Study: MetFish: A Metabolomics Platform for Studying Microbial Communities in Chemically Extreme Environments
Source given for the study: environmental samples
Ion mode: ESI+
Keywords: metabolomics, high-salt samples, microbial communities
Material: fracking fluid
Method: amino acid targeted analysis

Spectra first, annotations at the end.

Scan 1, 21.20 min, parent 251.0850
251.085: 100 "C12H15N2O2S+ precursor"; 236.062: 70 "C11H12N2O2S+•"; 171.104: 11; 220.079: 9; 237.067: 8
237.045: 6; 170.097: 5; 219.072: 4; 171.091: 2; 235.067: 2
Scan 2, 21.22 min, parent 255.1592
181.086: 100 "C10H13O3+"; 199.097: 80 "C10H15O4+"; 57.071: 61 "C4H9+"; 121.102: 28 "C9H13+"; 137.096: 26 "C9H13O+"
109.102: 22 "C8H13+"; 123.081: 22 "C8H11O+"; 95.086: 21 "C7H11+"; 125.024: 19 "C6H5O3+"; 215.979: 18
143.034: 18 "C6H7O4+"; 159.117: 15 "C12H15+"; 153.091: 13 "C9H13O2+"; 161.060: 12; 107.086: 12 "C8H11+"
99.081: 12 "C6H11O+"; 69.071: 12 "C5H9+"; 97.065: 11 "C6H9O+"; 169.973: 11; 135.117: 10 "C10H15+"
83.086: 10 "C6H11+"; 191.180: 9; 177.164: 9 "C13H21+"; 167.143: 9 "C11H19O+"; 195.138: 8 "C12H19O2+"
219.175: 8; 182.090: 8; 125.096: 8 "C8H13O+"; 161.133: 8 "C12H17+"; 113.060: 7 "C6H9O2+"
88.022: 7; 123.117: 7 "C9H15+"; 200.100: 7; 177.128: 7 "C12H17O+"; 81.071: 7 "C6H9+"
111.081: 7 "C7H11O+"
Scan 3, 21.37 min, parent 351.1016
172.076: 100 "C11H10NO+"; 157.089: 44 "C11H11N+•"; 170.097: 41; 174.092: 40; 186.092: 30 "C12H12NO+"
252.069: 26; 171.104: 24; 336.114: 16; 173.079: 16; 72.082: 15 "C4H10N+"
234.059: 15 "C12H12NO2S+"; 156.081: 12 "C11H10N+"; 160.076: 11 "C10H10NO+"; 305.133: 10; 202.086: 9 "C12H12NO2+"
203.076: 8; 175.095: 8; 169.089: 7; 158.092: 7; 187.096: 7
237.045: 7; 220.991: 6; 70.066: 6 "C4H8N+"; 131.050: 6 "C9H7O+"; 223.006: 5 "C10H7O4S+"
321.092: 5 "C15H17N2O4S+"; 146.097: 5 "C10H12N+"; 323.106: 4 "C15H19N2O4S+"; 220.043: 4 "C11H10NO2S+"; 236.060: 4
306.069: 4; 72.045: 4; 132.081: 4; 203.093: 4; 188.071: 4
86.097: 4
Scan 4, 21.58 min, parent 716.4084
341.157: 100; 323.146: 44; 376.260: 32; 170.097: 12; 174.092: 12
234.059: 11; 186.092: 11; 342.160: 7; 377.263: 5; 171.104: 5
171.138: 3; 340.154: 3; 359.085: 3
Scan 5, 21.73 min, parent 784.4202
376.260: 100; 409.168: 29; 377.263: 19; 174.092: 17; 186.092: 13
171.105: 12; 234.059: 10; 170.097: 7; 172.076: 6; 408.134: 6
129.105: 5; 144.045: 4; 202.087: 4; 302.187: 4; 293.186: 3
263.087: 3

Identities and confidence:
1 (251.0850): [M+H]+ of C12H14N2O2S: Dansylamide, CN(C)c1cccc2c(S(N)(=O)=O)cccc12, or an isomer much like it. Class: Naphthalenes.
Structure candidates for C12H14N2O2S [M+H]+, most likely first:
Dansylamide, CN(C)c1cccc2c(S(N)(=O)=O)cccc12 (0.37)
something else (0.63)
2 (255.1592): C14H23O4+; most likely C14H22O4 as [M+H]+. No structure assigned.
Structure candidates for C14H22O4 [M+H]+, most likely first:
ditert-butyl (2Z,4E)-hexa-2,4-dienedioate, CC(C)(C)OC(=O)C=CC=CC(=O)OC(C)(C)C (0.20)
CC(C)COC(=O)C=CC=CC(=O)OCC(C)C (in silico) (0.11)
dibutyl 2,3-dimethylidenebutanedioate, C=C(C(=C)C(=O)OCCCC)C(=O)OCCCC (0.06)
dibutyl (2E,4E)-hexa-2,4-dienedioate, CCCCOC(=O)C=CC=CC(=O)OCCCC (0.04)
something else (0.59)
3 (351.1016): C16H19N2O5S+; most likely C16H18N2O5S as [M+H]+. No structure assigned.
4 (716.4084): Unassigned.
5 (784.4202): Not annotated.
